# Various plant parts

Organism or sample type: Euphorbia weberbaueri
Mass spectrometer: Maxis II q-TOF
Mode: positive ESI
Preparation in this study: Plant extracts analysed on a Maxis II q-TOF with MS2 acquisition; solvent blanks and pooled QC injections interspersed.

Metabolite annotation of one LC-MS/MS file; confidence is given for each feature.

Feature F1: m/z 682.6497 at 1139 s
strong (>30%): 409.3807 [C30H49+] 410.3844
medium (5-30%): 81.0689 [C6H9+] 109.1010 [C8H13+] 123.1165 [C9H15+] 177.1631 [C13H21+] 229.1948 [C17H25+] 231.2098 [C17H27+] 253.0689 411.3898
weak (<5%): 95.0841 [C7H11+] 137.1320 [C10H17+] 149.1315 [C11H17+] 179.1795 191.1796 203.1787 205.1954 [C15H25+] 259.2399
Call: C46H84NO2+; most likely C46H80O2 as [M+NH4]+. No structure assigned.

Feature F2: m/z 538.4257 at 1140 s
strong (>30%): 149.1320 [C11H17+] 191.1795 [C14H23+] 205.1949 [C15H25+] 217.1947 [C16H25+] 409.3809 [C30H49+] 410.3837
medium (5-30%): 95.0845 [C7H11+] 109.1002 [C8H13+] 123.1160 [C9H15+] 135.1165 [C10H15+] 163.1485 [C12H19+] 189.1623 [C14H21+] 192.1830 203.1777 [C15H23+] 206.1977 218.1988 219.2096 [C16H27+] 397.3798 [C29H49+]
Call: C35H56NO3+; most likely C35H52O3 as [M+NH4]+. No structure assigned. Class: Prenol lipids.

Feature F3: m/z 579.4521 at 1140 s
strong (>30%): 97.0984 109.1002 [C8H13+] 177.1735 191.1793 [C14H23+] 205.1927 397.3785 398.3848 409.3758 [C25H49N2O2+]
medium (5-30%): 109.1216 147.1109 [C6H15N2O2+] 149.1049 149.1320 [C11H17+] 169.0476 192.1828 203.1787 [C15H23+] 217.1980 315.3071 [C23H39+] 495.5581
Call: Composition C37H59N2O3+; not identified further. This ion alone may not settle the call.
